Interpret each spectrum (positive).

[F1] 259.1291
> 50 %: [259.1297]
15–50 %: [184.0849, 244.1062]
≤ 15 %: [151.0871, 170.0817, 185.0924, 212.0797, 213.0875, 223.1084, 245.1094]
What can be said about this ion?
Ion C11H19N2O5+, likely [M+H]+ of C11H18N2O5; structure open. Estimated probability 1.00. Elutes at 1.1 min.
Structure candidates for C11H18N2O5 [M+H]+, most likely first: aplysiapalythine C, CN=C1CC(O)(CO)CC(NCC(=O)O)=C1OC (0.29); COC1=C(NC=C(O)CO)CC(O)(CO)CC1=N (in silico) (0.06); none of these (0.65)
Fragment ions: m/z 151.0871 C8H11N2O+; m/z 170.0817 C8H12NO3+ loss of C3H7NO2; m/z 184.0849 C8H12N2O3+•; m/z 185.0924 C8H13N2O3+ loss of C3H6O2; m/z 212.0797 C9H12N2O4+•; m/z 213.0875 C9H13N2O4+ loss of C2H6O; m/z 223.1084 C11H15N2O3+ loss of 2 H2O; m/z 244.1062 C10H16N2O5+•; m/z 259.1297 C11H19N2O5+ (precursor)

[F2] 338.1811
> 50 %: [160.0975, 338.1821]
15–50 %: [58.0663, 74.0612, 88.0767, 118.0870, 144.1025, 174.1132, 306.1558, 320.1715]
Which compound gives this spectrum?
Ion C14H28NO8+, likely [M+H]+ of C14H27NO8; structure open. Class: Organooxygen compounds. Estimated probability 0.93. Elutes at 1.1 min.
Fragment ions: m/z 58.0663 C3H8N+; m/z 74.0612 C3H8NO+; m/z 88.0767 C4H10NO+; m/z 118.0870 C5H12NO2+; m/z 144.1025 C7H14NO2+; m/z 160.0975 C7H14NO3+; m/z 174.1132 C8H16NO3+; m/z 306.1558 C13H24NO7+ loss of CH4O; m/z 320.1715 C14H26NO7+ loss of H2O; m/z 338.1821 C14H28NO8+ (precursor)

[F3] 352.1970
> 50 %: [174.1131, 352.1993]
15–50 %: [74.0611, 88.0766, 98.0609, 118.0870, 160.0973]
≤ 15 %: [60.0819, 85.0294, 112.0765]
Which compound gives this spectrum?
Ion C15H30NO8+, likely [M+H]+ of C15H29NO8; structure open. Class: Organooxygen compounds. Estimated probability 0.97. Elutes at 1.1 min.
Fragment ions: m/z 60.0819 C3H10N+; m/z 74.0611 C3H8NO+; m/z 85.0294 C4H5O2+; m/z 88.0766 C4H10NO+; m/z 98.0609 C5H8NO+; m/z 112.0765 C6H10NO+; m/z 118.0870 C5H12NO2+; m/z 160.0973 C7H14NO3+; m/z 174.1131 C8H16NO3+; m/z 352.1993 C15H30NO8+ (precursor)

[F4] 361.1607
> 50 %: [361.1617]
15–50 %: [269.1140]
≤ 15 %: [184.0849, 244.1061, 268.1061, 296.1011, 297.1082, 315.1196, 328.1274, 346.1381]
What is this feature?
Ion C15H25N2O8+, likely [M+H]+ of C15H24N2O8; structure open. Class: Carboxylic acids and derivatives. Estimated probability 0.97. Elutes at 1.3 min.
Fragment ions: m/z 184.0849 C8H12N2O3+•; m/z 244.1061 C10H16N2O5+•; m/z 268.1061 C12H16N2O5+•; m/z 269.1140 C12H17N2O5+ loss of C3H8O3; m/z 361.1617 C15H25N2O8+ (precursor)

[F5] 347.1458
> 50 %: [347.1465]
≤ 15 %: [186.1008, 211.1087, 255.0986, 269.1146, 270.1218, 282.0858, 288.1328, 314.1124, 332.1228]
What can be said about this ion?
Ion C14H23N2O8+, likely [M+H]+ of C14H22N2O8; structure open. Class: Carboxylic acids and derivatives. Estimated probability 0.97. Elutes at 1.4 min.
Fragment ions: m/z 211.1087 C10H15N2O3+; m/z 255.0986 C11H15N2O5+ loss of C3H8O3; m/z 269.1146 C12H17N2O5+ loss of C2H6O3; m/z 270.1218 C12H18N2O5+•; m/z 282.0858 C12H14N2O6+•; m/z 288.1328 C12H20N2O6+•; m/z 314.1124 C13H18N2O7+•; m/z 332.1228 C13H20N2O8+•; m/z 347.1465 C14H23N2O8+ (precursor)

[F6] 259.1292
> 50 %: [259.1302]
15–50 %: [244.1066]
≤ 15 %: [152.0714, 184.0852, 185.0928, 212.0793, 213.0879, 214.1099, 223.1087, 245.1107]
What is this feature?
Ion C11H19N2O5+, likely [M+H]+ of C11H18N2O5; structure open. Estimated probability 0.97. Elutes at 1.8 min.
Structure candidates for C11H18N2O5 [M+H]+, most likely first: aplysiapalythine C, CN=C1CC(O)(CO)CC(NCC(=O)O)=C1OC (0.29); COC1=C(NC=C(O)CO)CC(O)(CO)CC1=N (in silico) (0.06); none of these (0.65)
Fragment ions: m/z 152.0714 C8H10NO2+; m/z 184.0852 C8H12N2O3+•; m/z 185.0928 C8H13N2O3+ loss of C3H6O2; m/z 213.0879 C9H13N2O4+ loss of C2H6O; m/z 223.1087 C11H15N2O3+ loss of 2 H2O; m/z 244.1066 C10H16N2O5+•; m/z 259.1302 C11H19N2O5+ (precursor)

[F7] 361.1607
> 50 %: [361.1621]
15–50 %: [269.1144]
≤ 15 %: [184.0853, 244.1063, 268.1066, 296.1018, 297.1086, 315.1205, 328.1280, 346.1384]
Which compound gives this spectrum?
Ion C15H25N2O8+, likely [M+H]+ of C15H24N2O8; structure open. Class: Carboxylic acids and derivatives. Estimated probability 0.96. Elutes at 1.8 min.
Fragment ions: m/z 184.0853 C8H12N2O3+•; m/z 244.1063 C10H16N2O5+•; m/z 268.1066 C12H16N2O5+•; m/z 269.1144 C12H17N2O5+ loss of C3H8O3; m/z 296.1018 C13H16N2O6+•; m/z 315.1205 C13H19N2O7+ loss of C2H6O; m/z 328.1280 C14H20N2O7+•; m/z 346.1384 C14H22N2O8+•; m/z 361.1621 C15H25N2O8+ (precursor)

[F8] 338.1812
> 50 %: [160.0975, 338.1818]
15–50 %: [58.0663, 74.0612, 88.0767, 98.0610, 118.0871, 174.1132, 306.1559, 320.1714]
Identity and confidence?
Ion C14H28NO8+, likely [M+H]+ of C14H27NO8; structure open. Class: Organooxygen compounds. Estimated probability 0.95. Elutes at 1.8 min.
Fragment ions: m/z 58.0663 C3H8N+; m/z 74.0612 C3H8NO+; m/z 88.0767 C4H10NO+; m/z 98.0610 C5H8NO+; m/z 118.0871 C5H12NO2+; m/z 160.0975 C7H14NO3+; m/z 174.1132 C8H16NO3+; m/z 306.1559 C13H24NO7+ loss of CH4O; m/z 338.1818 C14H28NO8+ (precursor)

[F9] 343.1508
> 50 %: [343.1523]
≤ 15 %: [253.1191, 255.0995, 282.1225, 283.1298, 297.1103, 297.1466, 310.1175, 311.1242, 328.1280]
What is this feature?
Ion C15H23N2O7+, likely [M+H]+ of C15H22N2O7; structure open. Class: Carboxylic acids and derivatives. Estimated probability 0.94. Elutes at 1.9 min.
Fragment ions: m/z 253.1191 C12H17N2O4+ loss of C3H6O3; m/z 255.0995 C11H15N2O5+ loss of C4H8O2; m/z 282.1225 C13H18N2O5+•; m/z 283.1298 C13H19N2O5+ loss of C2H4O2; m/z 297.1103 C13H17N2O6+ loss of C2H6O; m/z 297.1466 C14H21N2O5+ loss of CH2O2; m/z 310.1175 C14H18N2O6+•; m/z 328.1280 C14H20N2O7+•; m/z 343.1523 C15H23N2O7+ (precursor)

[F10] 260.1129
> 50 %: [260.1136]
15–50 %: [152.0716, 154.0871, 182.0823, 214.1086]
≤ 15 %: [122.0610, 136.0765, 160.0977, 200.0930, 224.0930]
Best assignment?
Ion C11H18NO6+, likely [M+H]+ of C11H17NO6; structure open. Class: Carboxylic acids and derivatives. Estimated probability 0.94. Elutes at 2.0 min.
Fragment ions: m/z 122.0610 C7H8NO+; m/z 136.0765 C8H10NO+; m/z 152.0716 C8H10NO2+; m/z 154.0871 C8H12NO2+; m/z 160.0977 C7H14NO3+; m/z 182.0823 C9H12NO3+ loss of C2H6O3; m/z 200.0930 C9H14NO4+ loss of C2H4O2; m/z 214.1086 C10H16NO4+ loss of CH2O2; m/z 224.0930 C11H14NO4+ loss of 2 H2O; m/z 260.1136 C11H18NO6+ (precursor)

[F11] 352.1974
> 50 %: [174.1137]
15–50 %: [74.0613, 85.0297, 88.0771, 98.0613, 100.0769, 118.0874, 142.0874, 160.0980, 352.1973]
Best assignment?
Ion C15H30NO8+, likely [M+H]+ of C15H29NO8; structure open. Class: Organooxygen compounds. Estimated probability 0.95. Elutes at 2.0 min.
Fragment ions: m/z 74.0613 C3H8NO+; m/z 85.0297 C4H5O2+; m/z 88.0771 C4H10NO+; m/z 98.0613 C5H8NO+; m/z 100.0769 C5H10NO+; m/z 118.0874 C5H12NO2+; m/z 142.0874 C7H12NO2+; m/z 160.0980 C7H14NO3+; m/z 174.1137 C8H16NO3+; m/z 352.1973 C15H30NO8+ (precursor)

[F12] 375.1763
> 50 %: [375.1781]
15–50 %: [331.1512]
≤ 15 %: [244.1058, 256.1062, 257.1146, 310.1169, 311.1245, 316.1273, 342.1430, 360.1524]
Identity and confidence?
Ion C16H27N2O8+, likely [M+H]+ of C16H26N2O8; structure open. Estimated probability 0.91. Elutes at 2.1 min.
Fragment ions: m/z 256.1062 C11H16N2O5+•; m/z 257.1146 C11H17N2O5+; m/z 331.1512 C14H23N2O7+ loss of C2H4O; m/z 375.1781 C16H27N2O8+ (precursor)

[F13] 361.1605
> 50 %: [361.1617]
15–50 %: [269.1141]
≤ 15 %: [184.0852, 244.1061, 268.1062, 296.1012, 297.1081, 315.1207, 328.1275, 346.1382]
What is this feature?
Ion C15H25N2O8+, likely [M+H]+ of C15H24N2O8; structure open. Class: Carboxylic acids and derivatives. Estimated probability 0.97. Elutes at 2.1 min.
Fragment ions: m/z 184.0852 C8H12N2O3+•; m/z 244.1061 C10H16N2O5+•; m/z 268.1062 C12H16N2O5+•; m/z 269.1141 C12H17N2O5+ loss of C3H8O3; m/z 315.1207 C13H19N2O7+ loss of C2H6O; m/z 361.1617 C15H25N2O8+ (precursor)

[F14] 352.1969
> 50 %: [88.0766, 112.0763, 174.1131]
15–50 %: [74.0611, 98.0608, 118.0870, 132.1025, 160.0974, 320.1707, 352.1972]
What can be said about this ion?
Ion C15H30NO8+, likely [M+H]+ of C15H29NO8; structure open. Class: Organooxygen compounds. Estimated probability 0.97. Elutes at 2.2 min.
Fragment ions: m/z 74.0611 C3H8NO+; m/z 88.0766 C4H10NO+; m/z 98.0608 C5H8NO+; m/z 112.0763 C6H10NO+; m/z 118.0870 C5H12NO2+; m/z 132.1025 C6H14NO2+; m/z 160.0974 C7H14NO3+; m/z 174.1131 C8H16NO3+; m/z 352.1972 C15H30NO8+ (precursor)

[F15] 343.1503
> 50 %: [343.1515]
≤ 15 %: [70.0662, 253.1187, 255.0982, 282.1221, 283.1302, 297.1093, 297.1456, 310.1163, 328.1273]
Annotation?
Ion C15H23N2O7+, likely [M+H]+ of C15H22N2O7; structure open. Class: Carboxylic acids and derivatives. Estimated probability 0.95. Elutes at 2.2 min.
Fragment ions: m/z 70.0662 C4H8N+; m/z 255.0982 C11H15N2O5+ loss of C4H8O2; m/z 282.1221 C13H18N2O5+•; m/z 283.1302 C13H19N2O5+ loss of C2H4O2; m/z 297.1093 C13H17N2O6+ loss of C2H6O; m/z 297.1456 C14H21N2O5+ loss of CH2O2; m/z 343.1515 C15H23N2O7+ (precursor)

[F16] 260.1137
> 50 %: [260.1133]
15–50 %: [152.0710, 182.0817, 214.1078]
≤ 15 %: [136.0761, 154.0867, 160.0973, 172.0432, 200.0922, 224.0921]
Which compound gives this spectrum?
Ion C11H18NO6+, likely [M+H]+ of C11H17NO6; structure open. Class: Carboxylic acids and derivatives. Estimated probability 0.97. Elutes at 2.3 min.
Fragment ions: m/z 136.0761 C8H10NO+; m/z 152.0710 C8H10NO2+; m/z 154.0867 C8H12NO2+; m/z 160.0973 C7H14NO3+; m/z 182.0817 C9H12NO3+ loss of C2H6O3; m/z 200.0922 C9H14NO4+ loss of C2H4O2; m/z 214.1078 C10H16NO4+ loss of CH2O2; m/z 260.1133 C11H18NO6+ (precursor)

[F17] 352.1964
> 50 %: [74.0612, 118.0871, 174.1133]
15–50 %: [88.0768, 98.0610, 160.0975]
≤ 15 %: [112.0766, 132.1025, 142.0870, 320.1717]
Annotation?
Ion C15H30NO8+, likely [M+H]+ of C15H29NO8; structure open. Estimated probability 0.96. Elutes at 2.3 min.
Fragment ions: m/z 74.0612 C3H8NO+; m/z 88.0768 C4H10NO+; m/z 98.0610 C5H8NO+; m/z 112.0766 C6H10NO+; m/z 118.0871 C5H12NO2+; m/z 132.1025 C6H14NO2+; m/z 142.0870 C7H12NO2+; m/z 160.0975 C7H14NO3+; m/z 174.1133 C8H16NO3+; m/z 320.1717 C14H26NO7+ loss of CH4O

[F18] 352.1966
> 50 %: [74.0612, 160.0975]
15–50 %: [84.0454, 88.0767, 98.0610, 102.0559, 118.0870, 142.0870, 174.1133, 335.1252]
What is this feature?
Ion C15H30NO8+, likely [M+H]+ of C15H29NO8; structure open. Class: Organooxygen compounds. Estimated probability 0.95. Elutes at 2.5 min.
Fragment ions: m/z 74.0612 C3H8NO+; m/z 84.0454 C4H6NO+; m/z 88.0767 C4H10NO+; m/z 98.0610 C5H8NO+; m/z 102.0559 C4H8NO2+; m/z 118.0870 C5H12NO2+; m/z 142.0870 C7H12NO2+; m/z 160.0975 C7H14NO3+; m/z 174.1133 C8H16NO3+

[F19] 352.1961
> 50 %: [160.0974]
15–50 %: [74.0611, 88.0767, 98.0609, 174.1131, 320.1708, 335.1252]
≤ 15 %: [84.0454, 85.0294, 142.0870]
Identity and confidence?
Ion C15H30NO8+, likely [M+H]+ of C15H29NO8; structure open. Class: Organooxygen compounds. Estimated probability 0.96. Elutes at 2.7 min.
Fragment ions: m/z 74.0611 C3H8NO+; m/z 84.0454 C4H6NO+; m/z 85.0294 C4H5O2+; m/z 88.0767 C4H10NO+; m/z 98.0609 C5H8NO+; m/z 142.0870 C7H12NO2+; m/z 160.0974 C7H14NO3+; m/z 174.1131 C8H16NO3+

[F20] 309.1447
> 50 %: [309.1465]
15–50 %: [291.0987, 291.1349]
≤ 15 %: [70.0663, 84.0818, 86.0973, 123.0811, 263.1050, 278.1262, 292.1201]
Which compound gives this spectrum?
Composition C15H21N2O5+; not identified further. Estimated probability 0.98. Elutes at 2.8 min.
Fragment ions: m/z 70.0663 C4H8N+; m/z 84.0818 C5H10N+; m/z 86.0973 C5H12N+; m/z 263.1050 C13H15N2O4+ loss of C2H6O; m/z 291.1349 C15H19N2O4+ loss of H2O; m/z 292.1201 C15H18NO5+ loss of NH3; m/z 309.1465 C15H21N2O5+ (precursor)

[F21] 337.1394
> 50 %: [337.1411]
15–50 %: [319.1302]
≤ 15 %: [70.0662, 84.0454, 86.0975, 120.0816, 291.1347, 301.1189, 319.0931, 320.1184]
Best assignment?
Composition C16H21N2O6+; not identified further. Estimated probability 0.97. Elutes at 2.8 min.
Fragment ions: m/z 70.0662 C4H8N+; m/z 84.0454 C4H6NO+; m/z 86.0975 C5H12N+; m/z 120.0816 C8H10N+; m/z 319.1302 C16H19N2O5+ loss of H2O; m/z 337.1411 C16H21N2O6+ (precursor)

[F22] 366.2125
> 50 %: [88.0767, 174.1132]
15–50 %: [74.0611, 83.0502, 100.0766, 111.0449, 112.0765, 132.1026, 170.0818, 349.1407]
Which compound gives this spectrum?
Ion C16H32NO8+, likely [M+H]+ of C16H31NO8; structure open. Class: Organooxygen compounds. Estimated probability 0.96. Elutes at 2.8 min.
Fragment ions: m/z 74.0611 C3H8NO+; m/z 83.0502 C5H7O+; m/z 88.0767 C4H10NO+; m/z 100.0766 C5H10NO+; m/z 111.0449 C6H7O2+; m/z 112.0765 C6H10NO+; m/z 132.1026 C6H14NO2+; m/z 170.0818 C8H12NO3+; m/z 174.1132 C8H16NO3+

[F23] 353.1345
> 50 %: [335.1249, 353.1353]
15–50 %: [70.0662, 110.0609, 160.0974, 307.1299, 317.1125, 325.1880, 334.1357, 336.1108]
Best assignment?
Composition C16H21N2O7+; not identified further. Estimated probability 0.98. Elutes at 2.9 min.
Fragment ions: m/z 70.0662 C4H8N+; m/z 110.0609 C6H8NO+; m/z 160.0974 C7H14NO3+; m/z 307.1299 C15H19N2O5+ loss of CH2O2; m/z 335.1249 C16H19N2O6+ loss of H2O; m/z 336.1108 C16H18NO7+ loss of NH3; m/z 353.1353 C16H21N2O7+ (precursor)

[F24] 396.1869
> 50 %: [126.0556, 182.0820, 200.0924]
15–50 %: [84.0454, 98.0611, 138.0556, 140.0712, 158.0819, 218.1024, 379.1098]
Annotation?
Ion C16H30NO10+, likely [M+H]+ of C16H29NO10; structure open. Class: Organooxygen compounds. Estimated probability 0.93. Elutes at 2.9 min.
Fragment ions: m/z 84.0454 C4H6NO+; m/z 98.0611 C5H8NO+; m/z 126.0556 C6H8NO2+; m/z 138.0556 C7H8NO2+; m/z 140.0712 C7H10NO2+; m/z 158.0819 C7H12NO3+; m/z 182.0820 C9H12NO3+; m/z 200.0924 C9H14NO4+

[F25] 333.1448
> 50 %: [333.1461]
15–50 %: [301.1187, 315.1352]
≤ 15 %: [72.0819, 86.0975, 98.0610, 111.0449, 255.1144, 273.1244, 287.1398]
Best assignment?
Composition C17H21N2O5+; not identified further. Estimated probability 0.99. Elutes at 3.0 min.
Fragment ions: m/z 72.0819 C4H10N+; m/z 86.0975 C5H12N+; m/z 98.0610 C5H8NO+; m/z 111.0449 C6H7O2+; m/z 255.1144 C15H15N2O2+ loss of C2H6O3; m/z 273.1244 C15H17N2O3+ loss of C2H4O2; m/z 315.1352 C17H19N2O4+ loss of H2O; m/z 333.1461 C17H21N2O5+ (precursor)

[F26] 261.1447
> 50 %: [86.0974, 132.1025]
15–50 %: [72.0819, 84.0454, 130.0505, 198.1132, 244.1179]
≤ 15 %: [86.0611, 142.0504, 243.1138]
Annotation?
gamma-Glutamylleucine, C11H20N2O5, [M+H]+, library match (level 2). SMILES CC(C)CC(NC(=O)CCC(N)C(=O)O)C(=O)O No standard was run, so an isomer is possible. Class: Organic acids and derivatives > Carboxylic acids and derivatives. Elutes at 3.0 min.
Fragment ions: m/z 84.0454 C4H6NO+; m/z 86.0611 C4H8NO+; m/z 86.0974 C5H12N+; m/z 130.0505 C5H8NO3+; m/z 132.1025 C6H14NO2+; m/z 142.0504 C6H8NO3+; m/z 198.1132 C10H16NO3+ loss of CH5NO2

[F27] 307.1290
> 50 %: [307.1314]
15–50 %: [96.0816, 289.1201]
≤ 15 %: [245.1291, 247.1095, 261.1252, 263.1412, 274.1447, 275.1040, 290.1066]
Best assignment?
Composition C15H19N2O5+; not identified further. Estimated probability 0.97. Elutes at 3.0 min.
Fragment ions: m/z 96.0816 C6H10N+; m/z 245.1291 C14H17N2O2+ loss of CH2O3; m/z 247.1095 C13H15N2O3+ loss of C2H4O2; m/z 261.1252 C14H17N2O3+ loss of CH2O2; m/z 263.1412 C14H19N2O3+ loss of CO2; m/z 275.1040 C14H15N2O4+ loss of CH4O; m/z 289.1201 C15H17N2O4+ loss of H2O; m/z 307.1314 C15H19N2O5+ (precursor)

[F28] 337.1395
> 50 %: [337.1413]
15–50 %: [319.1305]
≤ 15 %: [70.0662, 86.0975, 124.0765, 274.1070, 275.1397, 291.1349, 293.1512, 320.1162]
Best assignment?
Composition C16H21N2O6+; not identified further. Estimated probability 0.95. Elutes at 3.1 min.
Fragment ions: m/z 70.0662 C4H8N+; m/z 86.0975 C5H12N+; m/z 124.0765 C7H10NO+; m/z 291.1349 C15H19N2O4+ loss of CH2O2; m/z 293.1512 C15H21N2O4+ loss of CO2; m/z 319.1305 C16H19N2O5+ loss of H2O; m/z 337.1413 C16H21N2O6+ (precursor)

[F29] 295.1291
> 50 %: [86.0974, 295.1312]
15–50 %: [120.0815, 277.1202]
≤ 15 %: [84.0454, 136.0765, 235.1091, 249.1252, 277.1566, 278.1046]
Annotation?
Composition C14H19N2O5+; not identified further. Estimated probability 1.00. Elutes at 3.1 min.
Fragment ions: m/z 84.0454 C4H6NO+; m/z 86.0974 C5H12N+; m/z 120.0815 C8H10N+; m/z 136.0765 C8H10NO+; m/z 235.1091 C12H15N2O3+ loss of C2H4O2; m/z 249.1252 C13H17N2O3+ loss of CH2O2; m/z 277.1202 C14H17N2O4+ loss of H2O; m/z 278.1046 C14H16NO5+ loss of NH3; m/z 295.1312 C14H19N2O5+ (precursor)

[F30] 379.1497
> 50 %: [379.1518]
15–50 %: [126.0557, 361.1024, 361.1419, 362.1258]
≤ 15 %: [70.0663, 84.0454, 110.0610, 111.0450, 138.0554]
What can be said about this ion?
Composition C18H23N2O7+; not identified further. Estimated probability 0.94. Elutes at 3.2 min.
Fragment ions: m/z 70.0663 C4H8N+; m/z 84.0454 C4H6NO+; m/z 110.0610 C6H8NO+; m/z 111.0450 C6H7O2+; m/z 126.0557 C6H8NO2+; m/z 138.0554 C7H8NO2+; m/z 361.1419 C18H21N2O6+ loss of H2O; m/z 362.1258 C18H20NO7+ loss of NH3; m/z 379.1518 C18H23N2O7+ (precursor)

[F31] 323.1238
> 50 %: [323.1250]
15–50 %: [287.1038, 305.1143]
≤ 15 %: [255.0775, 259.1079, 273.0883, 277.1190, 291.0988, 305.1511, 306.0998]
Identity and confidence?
Composition C15H19N2O6+; not identified further. Estimated probability 0.99. Elutes at 3.3 min.
Fragment ions: m/z 255.0775 C14H11N2O3+ loss of CH8O3; m/z 273.0883 C14H13N2O4+ loss of CH6O2; m/z 287.1038 C15H15N2O4+ loss of 2 H2O; m/z 291.0988 C14H15N2O5+ loss of CH4O; m/z 305.1143 C15H17N2O5+ loss of H2O; m/z 306.0998 C15H16NO6+ loss of NH3; m/z 323.1250 C15H19N2O6+ (precursor)

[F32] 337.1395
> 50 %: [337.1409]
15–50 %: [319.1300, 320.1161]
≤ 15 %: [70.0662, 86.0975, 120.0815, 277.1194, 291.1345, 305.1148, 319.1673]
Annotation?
Composition C16H21N2O6+; not identified further. Estimated probability 0.99. Elutes at 3.3 min.
Fragment ions: m/z 70.0662 C4H8N+; m/z 86.0975 C5H12N+; m/z 120.0815 C8H10N+; m/z 277.1194 C14H17N2O4+ loss of C2H4O2; m/z 305.1148 C15H17N2O5+ loss of CH4O; m/z 319.1300 C16H19N2O5+ loss of H2O; m/z 337.1409 C16H21N2O6+ (precursor)

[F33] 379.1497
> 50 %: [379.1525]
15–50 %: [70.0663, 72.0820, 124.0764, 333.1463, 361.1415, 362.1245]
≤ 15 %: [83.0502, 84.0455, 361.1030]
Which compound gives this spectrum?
Composition C18H23N2O7+; not identified further. Estimated probability 0.91. Elutes at 3.4 min.
Fragment ions: m/z 70.0663 C4H8N+; m/z 72.0820 C4H10N+; m/z 83.0502 C5H7O+; m/z 84.0455 C4H6NO+; m/z 124.0764 C7H10NO+; m/z 333.1463 C17H21N2O5+ loss of CH2O2; m/z 361.1415 C18H21N2O6+ loss of H2O; m/z 379.1525 C18H23N2O7+ (precursor)

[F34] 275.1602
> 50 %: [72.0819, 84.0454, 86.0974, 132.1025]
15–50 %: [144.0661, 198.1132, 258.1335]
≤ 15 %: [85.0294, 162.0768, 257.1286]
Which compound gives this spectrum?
Ion C12H23N2O5+, likely [M+H]+ of C12H22N2O5; structure open. Class: Carboxylic acids and derivatives. Estimated probability 0.96. Elutes at 3.4 min.
Structure candidates for C12H22N2O5 [M+H]+, most likely first: COC(=O)C(N)CCC(=O)NC(CC(C)C)C(=O)O (in silico) (0.08); CCC(C)C(NC(=O)CCC(N)C(=O)OC)C(=O)O (in silico) (0.03); none of these (0.89)
Fragment ions: m/z 72.0819 C4H10N+; m/z 84.0454 C4H6NO+; m/z 85.0294 C4H5O2+; m/z 86.0974 C5H12N+; m/z 132.1025 C6H14NO2+; m/z 144.0661 C6H10NO3+; m/z 162.0768 C6H12NO4+; m/z 198.1132 C10H16NO3+ loss of C2H7NO2

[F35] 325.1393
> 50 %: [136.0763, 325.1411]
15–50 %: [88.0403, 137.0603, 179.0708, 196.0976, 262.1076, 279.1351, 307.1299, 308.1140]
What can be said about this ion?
Ion C15H21N2O6+, likely [M+H]+ of C15H20N2O6; structure open. Class: Carboxylic acids and derivatives. Estimated probability 0.94. Elutes at 3.4 min.
Structure candidates for C15H20N2O6 [M+H]+, most likely first: COC(=O)C(Cc1ccc(O)cc1)NC(=O)CCC(N)C(=O)O (in silico) (0.13); none of these (0.87)
Fragment ions: m/z 88.0403 C3H6NO2+; m/z 136.0763 C8H10NO+; m/z 137.0603 C8H9O2+; m/z 179.0708 C10H11O3+; m/z 196.0976 C10H14NO3+; m/z 279.1351 C14H19N2O4+ loss of CH2O2; m/z 307.1299 C15H19N2O5+ loss of H2O; m/z 308.1140 C15H18NO6+ loss of NH3; m/z 325.1411 C15H21N2O6+ (precursor)

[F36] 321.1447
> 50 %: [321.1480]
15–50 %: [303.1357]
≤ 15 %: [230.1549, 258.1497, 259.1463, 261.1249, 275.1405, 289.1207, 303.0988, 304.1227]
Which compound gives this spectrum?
Composition C16H21N2O5+; not identified further. Estimated probability 0.98. Elutes at 3.4 min.
Fragment ions: m/z 230.1549 C15H20NO+ loss of CHNO4; m/z 259.1463 C15H19N2O2+ loss of CH2O3; m/z 261.1249 C14H17N2O3+ loss of C2H4O2; m/z 275.1405 C15H19N2O3+ loss of CH2O2; m/z 289.1207 C15H17N2O4+ loss of CH4O; m/z 303.1357 C16H19N2O4+ loss of H2O; m/z 321.1480 C16H21N2O5+ (precursor)

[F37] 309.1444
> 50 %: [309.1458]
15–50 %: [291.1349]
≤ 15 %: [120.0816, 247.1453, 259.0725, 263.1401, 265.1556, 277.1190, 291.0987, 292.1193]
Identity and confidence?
Composition C15H21N2O5+; not identified further. Estimated probability 0.99. Elutes at 3.5 min.
Fragment ions: m/z 120.0816 C8H10N+; m/z 247.1453 C14H19N2O2+ loss of CH2O3; m/z 263.1401 C14H19N2O3+ loss of CH2O2; m/z 265.1556 C14H21N2O3+ loss of CO2; m/z 291.1349 C15H19N2O4+ loss of H2O; m/z 292.1193 C15H18NO5+ loss of NH3; m/z 309.1458 C15H21N2O5+ (precursor)

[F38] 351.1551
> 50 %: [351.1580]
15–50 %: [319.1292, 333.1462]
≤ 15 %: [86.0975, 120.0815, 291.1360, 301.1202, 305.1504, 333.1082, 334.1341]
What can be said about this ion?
Composition C17H23N2O6+; not identified further. Estimated probability 0.96. Elutes at 3.7 min.
Fragment ions: m/z 86.0975 C5H12N+; m/z 120.0815 C8H10N+; m/z 291.1360 C15H19N2O4+ loss of C2H4O2; m/z 301.1202 C16H17N2O4+ loss of CH6O2; m/z 333.1462 C17H21N2O5+ loss of H2O; m/z 351.1580 C17H23N2O6+ (precursor)

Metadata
Listed for the study as a whole: Synechococcus, environmental samples
Instrument: Q Exactive
Method: Pos mode, MS2
Dataset: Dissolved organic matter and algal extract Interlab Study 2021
